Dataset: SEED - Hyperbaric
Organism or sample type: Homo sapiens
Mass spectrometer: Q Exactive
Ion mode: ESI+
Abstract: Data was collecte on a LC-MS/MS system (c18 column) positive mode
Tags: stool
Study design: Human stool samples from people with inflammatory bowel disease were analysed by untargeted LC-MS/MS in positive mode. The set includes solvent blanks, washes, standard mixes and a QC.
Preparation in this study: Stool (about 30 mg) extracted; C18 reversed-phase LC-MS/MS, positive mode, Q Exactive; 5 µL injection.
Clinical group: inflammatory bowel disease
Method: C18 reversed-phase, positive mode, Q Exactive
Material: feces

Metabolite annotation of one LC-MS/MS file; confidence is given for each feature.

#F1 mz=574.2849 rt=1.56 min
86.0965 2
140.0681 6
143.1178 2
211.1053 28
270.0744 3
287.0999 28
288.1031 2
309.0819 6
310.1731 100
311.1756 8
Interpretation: Not annotated.

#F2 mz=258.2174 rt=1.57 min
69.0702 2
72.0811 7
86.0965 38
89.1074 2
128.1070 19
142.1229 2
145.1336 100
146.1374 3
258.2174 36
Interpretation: Likely formula C13H27N3O2 ([M+H]+, ion C13H28N3O2+). Confidence 0.96.
Candidates for C13H27N3O2 [M+H]+, with the chance of each: CCC(C)C(N)C(=O)NCCCCCNC(C)=O (in silico), p=19%; CC(=O)NCCCCCNC(=O)C(N)CC(C)C (in silico), p=3%; not listed, p=78%
Annotated peaks: 72.0811 C4H10N+; 86.0965 C5H12N+; 128.1070 C7H14NO+; 145.1336 C7H17N2O+; 258.2174 C13H28N3O2+ precursor

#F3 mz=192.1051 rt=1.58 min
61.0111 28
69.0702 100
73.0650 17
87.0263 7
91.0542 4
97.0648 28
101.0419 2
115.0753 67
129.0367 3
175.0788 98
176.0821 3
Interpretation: Ion formula C8H18NO2S+; adduct and structure open. Confidence 1.00.
Annotated peaks: 61.0111 C2H5S+; 69.0702 C5H9+; 73.0650 C4H9O+; 87.0263 C4H7S+; 97.0648 C6H9O+ (loss of C2H9NOS); 115.0753 C6H11O2+ (loss of C2H7NS); 175.0788 C8H15O2S+ (loss of NH3)

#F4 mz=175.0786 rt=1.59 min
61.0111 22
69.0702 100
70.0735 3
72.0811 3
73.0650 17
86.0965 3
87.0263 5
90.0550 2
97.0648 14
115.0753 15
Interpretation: Ion formula C8H15O2S+; adduct and structure open. Confidence 0.94.
Annotated peaks: 61.0111 C2H5S+; 69.0702 C5H9+; 73.0650 C4H9O+; 87.0263 C4H7S+ (loss of C4H8O2); 97.0648 C6H9O+ (loss of C2H6OS); 115.0753 C6H11O2+ (loss of C2H4S)

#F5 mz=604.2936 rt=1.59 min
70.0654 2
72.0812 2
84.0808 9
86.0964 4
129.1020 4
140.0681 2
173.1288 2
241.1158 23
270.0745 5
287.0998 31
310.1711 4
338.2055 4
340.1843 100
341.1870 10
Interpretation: Not annotated.

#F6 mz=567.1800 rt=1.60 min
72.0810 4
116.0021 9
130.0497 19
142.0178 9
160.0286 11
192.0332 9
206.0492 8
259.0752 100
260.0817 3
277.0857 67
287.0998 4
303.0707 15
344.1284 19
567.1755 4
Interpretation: Unassigned.

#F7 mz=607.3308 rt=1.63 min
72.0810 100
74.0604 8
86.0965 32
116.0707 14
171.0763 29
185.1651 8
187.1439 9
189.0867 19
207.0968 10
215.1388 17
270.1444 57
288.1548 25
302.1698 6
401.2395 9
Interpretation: Likely formula C25H46N6O11 ([M+H]+, ion C25H47N6O11+). Confidence 0.91.
Annotated peaks: 72.0810 C4H10N+; 74.0604 C3H8NO+; 86.0965 C5H12N+; 116.0707 C5H10NO2+; 171.0763 C7H11N2O3+; 185.1651 C10H21N2O+; 187.1439 C9H19N2O2+; 189.0867 C7H13N2O4+; 207.0968 C7H15N2O5+; 215.1388 C10H19N2O3+; 270.1444 C12H20N3O4+; 288.1548 C12H22N3O5+

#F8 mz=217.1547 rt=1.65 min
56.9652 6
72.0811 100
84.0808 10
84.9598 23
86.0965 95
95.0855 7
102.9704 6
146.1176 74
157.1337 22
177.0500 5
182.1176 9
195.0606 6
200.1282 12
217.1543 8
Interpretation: Likely formula C10H20N2O3 ([M+H]+, ion C10H21N2O3+). Confidence 0.96.
Candidates for C10H20N2O3 [M+H]+, with the chance of each: Valylvaline, CC(C)C(N)C(=O)NC(C(=O)O)C(C)C, p=17%; not listed, p=83%
Annotated peaks: 72.0811 C4H10N+; 84.0808 C5H10N+; 86.0965 C5H12N+; 95.0855 C7H11+; 146.1176 C7H16NO2+ (loss of C3H5NO); 157.1337 C8H17N2O+ (loss of C2H4O2); 182.1176 C10H16NO2+ (loss of H2O + NH3); 200.1282 C10H18NO3+ (loss of NH3); 217.1543 C10H21N2O3+ precursor

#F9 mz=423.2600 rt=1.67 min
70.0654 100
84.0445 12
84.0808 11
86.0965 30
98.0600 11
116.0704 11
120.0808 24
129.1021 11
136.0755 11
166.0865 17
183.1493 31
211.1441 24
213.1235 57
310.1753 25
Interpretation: Likely formula C21H34N4O5 ([M+H]+, ion C21H35N4O5+). Likely class: Polypeptides. Confidence 0.97.
Candidates for C21H34N4O5 [M+H]+, with the chance of each: CC(C)CC(N)C(=O)N1CCCC1C(=O)N1CCCC1C(=O)N1CCCC1C(=O)O (in silico), p=12%; CCC(C)C(N)C(=O)N1CCCC1C(=O)N1CCCC1C(=O)N1CCCC1C(=O)O (in silico), p=9%; not listed, p=79%
Annotated peaks: 70.0654 C4H8N+; 84.0445 C4H6NO+; 84.0808 C5H10N+; 86.0965 C5H12N+; 98.0600 C5H8NO+; 116.0704 C5H10NO2+; 120.0808 C8H10N+; 129.1021 C6H13N2O+; 136.0755 C8H10NO+; 166.0865 C9H12NO2+; 183.1493 C10H19N2O+; 211.1441 C11H19N2O2+; 213.1235 C10H17N2O3+; 310.1753 C15H24N3O4+

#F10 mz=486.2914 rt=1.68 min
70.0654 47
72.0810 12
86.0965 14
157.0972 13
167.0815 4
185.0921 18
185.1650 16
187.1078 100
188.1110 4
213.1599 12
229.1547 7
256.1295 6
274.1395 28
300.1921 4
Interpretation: Likely formula C22H39N5O7 ([M+H]+, ion C22H40N5O7+). Likely class: Polypeptides. Confidence 1.00.
Candidates for C22H39N5O7 [M+H]+, with the chance of each: CC(C)CC(NC(=O)C(N)C(C)C)C(=O)NC(CO)C(=O)N1CCCC1C(=O)NC(C)C(=O)O, p=11%; CCC(C)C(NC(=O)C(N)C(C)C)C(=O)NC(CO)C(=O)N1CCCC1C(=O)NC(C)C(=O)O (in silico), p=3%; not listed, p=86%
Annotated peaks: 70.0654 C4H8N+; 72.0810 C4H10N+; 86.0965 C5H12N+; 157.0972 C7H13N2O2+; 185.0921 C8H13N2O3+; 185.1650 C10H21N2O+; 187.1078 C8H15N2O3+; 213.1599 C11H21N2O2+; 229.1547 C11H21N2O3+; 256.1295 C11H18N3O4+; 274.1395 C11H20N3O5+

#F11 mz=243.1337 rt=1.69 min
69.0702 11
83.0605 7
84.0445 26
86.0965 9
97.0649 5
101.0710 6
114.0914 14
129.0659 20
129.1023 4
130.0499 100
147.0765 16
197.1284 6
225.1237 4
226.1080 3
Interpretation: Likely formula C11H18N2O4 ([M+H]+, ion C11H19N2O4+). Likely class: Carboxylic acids and derivatives. Confidence 0.74.
Annotated peaks: 69.0702 C5H9+; 83.0605 C4H7N2+; 84.0445 C4H6NO+; 86.0965 C5H12N+; 97.0649 C6H9O+; 101.0710 C4H9N2O+; 114.0914 C6H12NO+; 129.0659 C5H9N2O2+; 129.1023 C6H13N2O+; 130.0499 C5H8NO3+; 147.0765 C5H11N2O3+ (loss of C6H8O); 197.1284 C10H17N2O2+ (loss of CH2O2); 225.1237 C11H17N2O3+ (loss of H2O)

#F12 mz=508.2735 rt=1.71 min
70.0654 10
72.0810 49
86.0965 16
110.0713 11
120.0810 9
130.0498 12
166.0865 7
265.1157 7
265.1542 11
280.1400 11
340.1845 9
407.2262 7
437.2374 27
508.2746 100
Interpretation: Likely formula C22H39N5O7 ([M+Na]+, ion C22H39N5NaO7+). This ion alone may not settle the call. Confidence 0.92.
Annotated peaks: 70.0654 C4H8N+; 72.0810 C4H10N+; 86.0965 C5H12N+; 110.0713 C5H8N3+; 120.0810 C8H10N+; 130.0498 C5H8NO3+; 166.0865 C9H12NO2+; 265.1157 C11H18N2NaO4+; 265.1542 C14H21N2O3+; 340.1845 C14H27N3NaO5+; 407.2262 C18H32N4NaO5+; 437.2374 C19H34N4NaO6+ (loss of C3H5NO); 508.2746 C22H39N5NaO7+ precursor

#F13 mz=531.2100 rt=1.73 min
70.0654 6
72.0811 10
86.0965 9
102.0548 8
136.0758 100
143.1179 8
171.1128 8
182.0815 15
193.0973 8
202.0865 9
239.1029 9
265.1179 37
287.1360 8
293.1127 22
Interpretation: Likely formula C25H30N4O9 ([M+H]+, ion C25H31N4O9+). Confidence 0.96.
Candidates for C25H30N4O9 [M+H]+, with the chance of each: NC(Cc1ccc(O)cc1)C(=O)NC(CCC(=O)O)C(=O)NCC(=O)NC(Cc1ccc(O)cc1)C(=O)O (in silico), p=21%; not listed, p=79%
Annotated peaks: 70.0654 C4H8N+; 72.0811 C4H10N+; 86.0965 C5H12N+; 102.0548 C4H8NO2+; 136.0758 C8H10NO+; 143.1179 C7H15N2O+; 171.1128 C8H15N2O2+; 182.0815 C9H12NO3+; 193.0973 C10H13N2O2+; 202.0865 C12H12NO2+; 239.1029 C11H15N2O4+; 265.1179 C13H17N2O4+; 287.1360 C11H19N4O5+; 293.1127 C14H17N2O5+

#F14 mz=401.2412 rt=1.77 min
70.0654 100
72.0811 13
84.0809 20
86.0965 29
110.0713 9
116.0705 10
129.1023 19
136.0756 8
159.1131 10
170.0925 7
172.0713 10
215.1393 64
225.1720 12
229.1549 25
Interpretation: Likely formula C18H32N4O6 ([M+H]+, ion C18H33N4O6+). Confidence 0.90.
Annotated peaks: 70.0654 C4H8N+; 72.0811 C4H10N+; 84.0809 C5H10N+; 86.0965 C5H12N+; 110.0713 C5H8N3+; 116.0705 C5H10NO2+; 129.1023 C6H13N2O+; 136.0756 C8H10NO+; 159.1131 C7H15N2O2+; 170.0925 C7H12N3O2+; 172.0713 C6H10N3O3+; 215.1393 C10H19N2O3+; 229.1549 C11H21N2O3+

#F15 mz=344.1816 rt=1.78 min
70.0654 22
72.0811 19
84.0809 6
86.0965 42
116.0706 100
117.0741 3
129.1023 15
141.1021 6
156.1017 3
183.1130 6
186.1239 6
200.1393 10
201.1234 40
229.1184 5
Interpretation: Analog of Valylproline (CC(C)C(N)C(=O)N1CCCC1C(=O)O); mass difference +129.0426, +C5H7NO3. Likely C15H25N3O6, observed as [M+H]+. The link is tentative.
Annotated peaks: 70.0654 C4H8N+; 72.0811 C4H10N+; 84.0809 C5H10N+; 86.0965 C5H12N+; 116.0706 C5H10NO2+; 129.1023 C6H13N2O+; 201.1234 C9H17N2O3+

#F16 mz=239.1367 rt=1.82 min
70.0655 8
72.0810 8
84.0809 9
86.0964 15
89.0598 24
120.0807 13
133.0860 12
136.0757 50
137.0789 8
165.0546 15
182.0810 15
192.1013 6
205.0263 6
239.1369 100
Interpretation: Likely formula C10H20N2O3 ([M+Na]+, ion C10H20N2NaO3+). Likely class: Carboxylic acids and derivatives. This ion alone may not settle the call. Confidence 0.90.
Annotated peaks: 70.0655 C4H8N+; 72.0810 C4H10N+; 84.0809 C5H10N+; 86.0964 C5H12N+; 89.0598 C4H9O2+; 120.0807 C8H10N+; 133.0860 C6H13O3+; 136.0757 C8H10NO+; 239.1369 C10H20N2NaO3+ precursor

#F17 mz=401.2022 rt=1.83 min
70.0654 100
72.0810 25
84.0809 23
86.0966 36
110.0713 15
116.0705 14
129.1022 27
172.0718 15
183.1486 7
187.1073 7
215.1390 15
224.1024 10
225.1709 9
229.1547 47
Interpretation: Likely formula C17H28N4O7 ([M+H]+, ion C17H29N4O7+). Confidence 0.94.
Candidates for C17H28N4O7 [M+H]+, with the chance of each: CCC(C)C(NC(=O)C1CCCN1C(=O)CNC(=O)C(N)CC(=O)O)C(=O)O (in silico), p=9%; CC(C)CC(NC(=O)C1CCCN1C(=O)CNC(=O)C(N)CC(=O)O)C(=O)O (in silico), p=4%; not listed, p=87%
Annotated peaks: 70.0654 C4H8N+; 72.0810 C4H10N+; 84.0809 C5H10N+; 86.0966 C5H12N+; 110.0713 C5H8N3+; 116.0705 C5H10NO2+; 129.1022 C6H13N2O+; 172.0718 C6H10N3O3+; 183.1486 C10H19N2O+; 187.1073 C8H15N2O3+; 215.1390 C10H19N2O3+; 224.1024 C10H14N3O3+; 225.1709 C11H21N4O+; 229.1547 C11H21N2O3+

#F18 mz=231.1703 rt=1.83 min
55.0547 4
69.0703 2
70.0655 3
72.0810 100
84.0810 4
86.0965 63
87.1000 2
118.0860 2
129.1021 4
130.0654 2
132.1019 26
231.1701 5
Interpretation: Likely formula C11H22N2O3 ([M+H]+, ion C11H23N2O3+). Likely class: Carboxylic acids and derivatives. Confidence 0.98.
Candidates for C11H22N2O3 [M+H]+, with the chance of each: Valylleucine, CC(C)CC(NC(=O)C(N)C(C)C)C(=O)O, p=8%; ValylIsoleucine, CCC(C)C(NC(=O)C(N)C(C)C)C(=O)O, p=5%; not listed, p=87%
Annotated peaks: 55.0547 C4H7+; 72.0810 C4H10N+; 86.0965 C5H12N+; 132.1019 C6H14NO2+ (loss of C5H9NO); 231.1701 C11H23N2O3+ precursor

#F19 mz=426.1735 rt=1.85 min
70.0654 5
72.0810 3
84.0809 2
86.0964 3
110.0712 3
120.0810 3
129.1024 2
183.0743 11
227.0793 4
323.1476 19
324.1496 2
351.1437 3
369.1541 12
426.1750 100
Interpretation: Likely formula C19H25N5O5 ([M+Na]+, ion C19H25N5NaO5+). Likely class: Polypeptides. Confidence 0.92.
Candidates for C19H25N5O5 [M+Na]+, with the chance of each: CC(N)C(=O)NC(C)C(=O)NC(Cc1c[nH]c2ccccc12)C(=O)NCC(=O)O (in silico), p=21%; not listed, p=79%
Annotated peaks: 70.0654 C4H8N+; 72.0810 C4H10N+; 84.0809 C5H10N+; 86.0964 C5H12N+; 110.0712 C5H8N3+; 120.0810 C8H10N+; 129.1024 C6H13N2O+; 183.0743 C6H12N2NaO3+; 227.0793 C11H12N2NaO2+; 323.1476 C16H20N4NaO2+; 351.1437 C17H20N4NaO3+ (loss of C2H5NO2); 369.1541 C17H22N4NaO4+ (loss of C2H3NO); 426.1750 C19H25N5NaO5+ precursor

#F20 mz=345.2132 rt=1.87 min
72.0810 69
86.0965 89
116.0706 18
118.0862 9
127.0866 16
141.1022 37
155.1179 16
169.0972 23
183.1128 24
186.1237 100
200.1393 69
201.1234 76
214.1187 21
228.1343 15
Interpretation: Likely formula C15H28N4O5 ([M+H]+, ion C15H29N4O5+). Confidence 1.00.
Annotated peaks: 72.0810 C4H10N+; 86.0965 C5H12N+; 116.0706 C5H10NO2+; 118.0862 C5H12NO2+; 127.0866 C6H11N2O+; 141.1022 C7H13N2O+; 155.1179 C8H15N2O+; 169.0972 C8H13N2O2+; 183.1128 C9H15N2O2+; 186.1237 C8H16N3O2+; 200.1393 C9H18N3O2+; 201.1234 C9H17N2O3+; 214.1187 C9H16N3O3+; 228.1343 C10H18N3O3+

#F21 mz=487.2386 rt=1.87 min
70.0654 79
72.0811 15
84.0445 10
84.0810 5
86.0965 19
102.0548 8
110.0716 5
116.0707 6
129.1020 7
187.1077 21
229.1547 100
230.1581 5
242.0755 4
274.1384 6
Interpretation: Likely formula C21H34N4O9 ([M+H]+, ion C21H35N4O9+). Likely class: Polypeptides. Confidence 0.97.
Candidates for C21H34N4O9 [M+H]+, with the chance of each: CCC(C)C(NC(=O)C1CCCN1C(=O)C(CCC(=O)O)NC(=O)C(N)CCC(=O)O)C(=O)O (in silico), p=6%; CC(C)CC(NC(=O)C1CCCN1C(=O)C(CCC(=O)O)NC(=O)C(N)CCC(=O)O)C(=O)O (in silico), p=5%; not listed, p=89%
Annotated peaks: 70.0654 C4H8N+; 72.0811 C4H10N+; 84.0445 C4H6NO+; 84.0810 C5H10N+; 86.0965 C5H12N+; 102.0548 C4H8NO2+; 110.0716 C5H8N3+; 116.0707 C5H10NO2+; 129.1020 C6H13N2O+; 187.1077 C8H15N2O3+; 229.1547 C11H21N2O3+

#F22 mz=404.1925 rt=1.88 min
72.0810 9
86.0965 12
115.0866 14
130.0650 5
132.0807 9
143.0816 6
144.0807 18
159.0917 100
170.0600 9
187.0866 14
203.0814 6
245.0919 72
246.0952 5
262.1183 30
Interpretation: Likely formula C19H25N5O5 ([M+H]+, ion C19H26N5O5+). Likely class: Polypeptides. Confidence 0.99.
Candidates for C19H25N5O5 [M+H]+, with the chance of each: CC(N)C(=O)NC(C)C(=O)NC(Cc1c[nH]c2ccccc12)C(=O)NCC(=O)O (in silico), p=22%; not listed, p=78%
Annotated peaks: 72.0810 C4H10N+; 86.0965 C5H12N+; 115.0866 C5H11N2O+; 130.0650 C9H8N+; 132.0807 C9H10N+; 143.0816 C6H11N2O2+; 144.0807 C10H10N+; 159.0917 C10H11N2+; 170.0600 C11H8NO+; 187.0866 C11H11N2O+; 203.0814 C11H11N2O2+; 245.0919 C13H13N2O3+; 262.1183 C13H16N3O3+

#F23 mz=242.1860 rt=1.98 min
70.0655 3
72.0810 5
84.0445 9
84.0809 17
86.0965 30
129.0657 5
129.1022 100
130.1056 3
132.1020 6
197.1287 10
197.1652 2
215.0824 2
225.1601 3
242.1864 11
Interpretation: Ion formula C12H24N3O2+; adduct and structure open. Likely class: Carboxylic acids and derivatives. Confidence 0.98.
Candidates, with the chance of each: isoleucyl-lysine, CCC(C)C(N)C(=O)NC(CCCCN)C(=O)O as [M+H-H2O]+, p=8%; 3-(4-aminobutyl)-6-(2-methylpropyl)piperazine-2,5-dione, CC(C)CC1NC(=O)C(CCCCN)NC1=O as [M+H]+, p=8%; not listed, p=84%
Annotated peaks: 72.0810 C4H10N+; 84.0445 C4H6NO+; 84.0809 C5H10N+; 86.0965 C5H12N+; 129.0657 C5H9N2O2+; 129.1022 C6H13N2O+; 132.1020 C6H14NO2+; 197.1287 C10H17N2O2+ (loss of C2H7N); 242.1864 C12H24N3O2+ precursor

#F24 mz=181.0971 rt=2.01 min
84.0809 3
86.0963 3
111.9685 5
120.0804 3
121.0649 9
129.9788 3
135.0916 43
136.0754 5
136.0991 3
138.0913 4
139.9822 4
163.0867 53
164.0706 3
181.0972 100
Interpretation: Ion formula C9H13N2O2+; adduct and structure open. Confidence 1.00.
Annotated peaks: 84.0809 C5H10N+ (loss of C4H3NO2); 120.0804 C8H10N+ (loss of CH3NO2); 121.0649 C8H9O+ (loss of CH4N2O); 135.0916 C8H11N2+ (loss of CH2O2); 136.0754 C8H10NO+ (loss of CH3NO); 138.0913 C8H12NO+ (loss of HNCO); 163.0867 C9H11N2O+ (loss of H2O); 164.0706 C9H10NO2+ (loss of NH3); 181.0972 C9H13N2O2+ precursor

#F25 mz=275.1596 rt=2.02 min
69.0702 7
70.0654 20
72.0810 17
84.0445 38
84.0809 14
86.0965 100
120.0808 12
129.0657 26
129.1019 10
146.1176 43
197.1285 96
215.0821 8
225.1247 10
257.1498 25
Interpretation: Likely formula C12H22N2O5 ([M+H]+, ion C12H23N2O5+). Likely class: Carboxylic acids and derivatives. Confidence 0.98.
Candidates for C12H22N2O5 [M+H]+, with the chance of each: COC(=O)C(CC(C)C)NC(=O)C(N)CCC(=O)O (in silico), p=18%; not listed, p=82%
Annotated peaks: 69.0702 C5H9+; 70.0654 C4H8N+; 72.0810 C4H10N+; 84.0445 C4H6NO+; 84.0809 C5H10N+; 86.0965 C5H12N+; 120.0808 C8H10N+; 129.0657 C5H9N2O2+; 129.1019 C6H13N2O+; 146.1176 C7H16NO2+; 197.1285 C10H17N2O2+ (loss of C2H6O3); 257.1498 C12H21N2O4+ (loss of H2O)

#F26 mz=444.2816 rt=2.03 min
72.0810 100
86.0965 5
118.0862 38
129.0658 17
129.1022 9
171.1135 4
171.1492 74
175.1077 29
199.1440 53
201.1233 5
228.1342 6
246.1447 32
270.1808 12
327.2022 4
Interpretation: Likely formula C20H37N5O6 ([M+H]+, ion C20H38N5O6+). Likely class: Polypeptides. Confidence 0.99.
Candidates for C20H37N5O6 [M+H]+, with the chance of each: CC(NC(=O)C(NC(=O)C(N)C(C)C)C(C)C)C(=O)NCC(=O)NC(C(=O)O)C(C)C (in silico), p=21%; not listed, p=79%
Annotated peaks: 72.0810 C4H10N+; 86.0965 C5H12N+; 118.0862 C5H12NO2+; 129.0658 C5H9N2O2+; 129.1022 C6H13N2O+; 171.1135 C8H15N2O2+; 171.1492 C9H19N2O+; 175.1077 C7H15N2O3+; 199.1440 C10H19N2O2+; 201.1233 C9H17N2O3+; 228.1342 C10H18N3O3+; 246.1447 C10H20N3O4+; 270.1808 C13H24N3O3+; 327.2022 C15H27N4O4+

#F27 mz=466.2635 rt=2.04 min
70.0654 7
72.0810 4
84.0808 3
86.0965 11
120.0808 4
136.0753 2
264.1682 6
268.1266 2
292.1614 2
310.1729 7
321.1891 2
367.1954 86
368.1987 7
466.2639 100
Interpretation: Likely formula C20H37N5O6 ([M+Na]+, ion C20H37N5NaO6+). Confidence 0.96.
Annotated peaks: 70.0654 C4H8N+; 72.0810 C4H10N+; 86.0965 C5H12N+; 120.0808 C8H10N+; 264.1682 C12H23N3NaO2+; 367.1954 C15H28N4NaO5+ (loss of C5H9NO); 466.2639 C20H37N5NaO6+ precursor

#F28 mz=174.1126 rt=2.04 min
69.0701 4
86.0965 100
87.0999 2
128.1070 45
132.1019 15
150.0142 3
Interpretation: Likely formula C8H15NO3 ([M+H]+, ion C8H16NO3+). Confidence 0.99.
Candidates for C8H15NO3 [M+H]+, with the chance of each: N-acetyl-l-leucine, CC(=O)NC(CC(C)C)C(=O)O, p=19%; N-Acetyl-allo-isoleucine, CCC(C)C(NC(C)=O)C(=O)O, p=12%; N-acetyl-d-norleucine, CCCCC(NC(C)=O)C(=O)O, p=10%; not listed, p=59%
Annotated peaks: 86.0965 C5H12N+ (loss of C3H4O3); 128.1070 C7H14NO+ (loss of CH2O2); 132.1019 C6H14NO2+ (loss of C2H2O)

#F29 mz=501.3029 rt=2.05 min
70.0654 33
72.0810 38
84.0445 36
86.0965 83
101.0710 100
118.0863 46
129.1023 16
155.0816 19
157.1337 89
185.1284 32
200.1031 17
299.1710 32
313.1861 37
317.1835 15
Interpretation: Likely formula C22H40N6O7 ([M+H]+, ion C22H41N6O7+). Likely class: Carboxylic acids and derivatives. Confidence 0.94.
Candidates for C22H40N6O7 [M+H]+, with the chance of each: CCC(C)C(NC(=O)C(C)N)C(=O)NC(CCC(N)=O)C(=O)NC(C)C(=O)NC(C(=O)O)C(C)C, p=16%; CC(C)CC(NC(=O)C(C)N)C(=O)NC(CCC(N)=O)C(=O)NC(C)C(=O)NC(C(=O)O)C(C)C (in silico), p=6%; not listed, p=78%
Annotated peaks: 70.0654 C4H8N+; 72.0810 C4H10N+; 84.0445 C4H6NO+; 86.0965 C5H12N+; 101.0710 C4H9N2O+; 118.0863 C5H12NO2+; 129.1023 C6H13N2O+; 155.0816 C7H11N2O2+; 157.1337 C8H17N2O+; 185.1284 C9H17N2O2+; 200.1031 C8H14N3O3+; 299.1710 C13H23N4O4+; 313.1861 C14H25N4O4+

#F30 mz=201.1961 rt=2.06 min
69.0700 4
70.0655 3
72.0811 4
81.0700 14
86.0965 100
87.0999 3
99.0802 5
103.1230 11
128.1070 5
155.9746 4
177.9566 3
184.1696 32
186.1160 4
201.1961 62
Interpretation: Likely formula C11H24N2O ([M+H]+, ion C11H25N2O+). Likely class: Carboximidic acids and derivatives. Confidence 0.97.
Candidates for C11H24N2O [M+H]+, with the chance of each: N-(5-aminopentyl)-4-methylpentanamide, CC(C)CCC(=O)NCCCCCN (in silico), p=12%; N-(5-aminopentyl)hexanamide, CCCCCC(=O)NCCCCCN (in silico), p=5%; not listed, p=83%
Annotated peaks: 69.0700 C5H9+; 81.0700 C6H9+; 86.0965 C5H12N+; 99.0802 C6H11O+; 103.1230 C5H15N2+ (loss of C6H10O); 128.1070 C7H14NO+ (loss of C4H11N); 184.1696 C11H22NO+ (loss of NH3); 201.1961 C11H25N2O+ precursor

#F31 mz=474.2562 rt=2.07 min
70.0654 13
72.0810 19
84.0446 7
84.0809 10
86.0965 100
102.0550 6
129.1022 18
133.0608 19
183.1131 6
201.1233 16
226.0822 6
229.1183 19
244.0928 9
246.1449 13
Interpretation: Ion formula C20H36N5O8+; adduct and structure open. Confidence 0.98.
Annotated peaks: 70.0654 C4H8N+; 72.0810 C4H10N+; 84.0446 C4H6NO+; 84.0809 C5H10N+; 86.0965 C5H12N+; 102.0550 C4H8NO2+; 129.1022 C6H13N2O+; 133.0608 C4H9N2O3+; 183.1131 C9H15N2O2+; 201.1233 C9H17N2O3+; 226.0822 C9H12N3O4+; 229.1183 C10H17N2O4+; 244.0928 C9H14N3O5+; 246.1449 C10H20N3O4+

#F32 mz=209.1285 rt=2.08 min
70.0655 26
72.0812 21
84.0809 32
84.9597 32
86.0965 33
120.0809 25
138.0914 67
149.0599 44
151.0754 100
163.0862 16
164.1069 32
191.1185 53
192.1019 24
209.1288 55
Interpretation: Ion formula C11H17N2O2+; adduct and structure open. Confidence 0.96.
Annotated peaks: 70.0655 C4H8N+; 72.0812 C4H10N+; 84.0809 C5H10N+; 86.0965 C5H12N+; 120.0809 C8H10N+ (loss of C3H7NO2); 138.0914 C8H12NO+ (loss of C3H5NO); 149.0599 C9H9O2+ (loss of C2H8N2); 151.0754 C9H11O2+ (loss of C2H6N2); 163.0862 C9H11N2O+ (loss of C2H6O); 164.1069 C10H14NO+ (loss of CH3NO); 191.1185 C11H15N2O+ (loss of H2O); 192.1019 C11H14NO2+ (loss of NH3); 209.1288 C11H17N2O2+ precursor

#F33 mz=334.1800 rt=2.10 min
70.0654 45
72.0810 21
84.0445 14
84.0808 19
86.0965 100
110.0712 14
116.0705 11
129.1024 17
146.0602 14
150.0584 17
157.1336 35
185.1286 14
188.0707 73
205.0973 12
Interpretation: Likely formula C14H27N3O4S ([M+H]+, ion C14H28N3O4S+). Confidence 0.96.
Candidates for C14H27N3O4S [M+H]+, with the chance of each: Ala-Ile-Met, CCC(C)C(NC(=O)C(C)N)C(=O)NC(CCSC)C(=O)O, p=30%; Ala-Leu-Met, CSCCC(NC(=O)C(CC(C)C)NC(=O)C(C)N)C(=O)O, p=8%; not listed, p=62%
Annotated peaks: 70.0654 C4H8N+; 72.0810 C4H10N+; 84.0445 C4H6NO+; 84.0808 C5H10N+; 86.0965 C5H12N+; 110.0712 C5H8N3+; 116.0705 C5H10NO2+; 129.1024 C6H13N2O+; 146.0602 C9H8NO+; 150.0584 C5H12NO2S+; 157.1336 C8H17N2O+; 185.1286 C9H17N2O2+; 205.0973 C11H13N2O2+
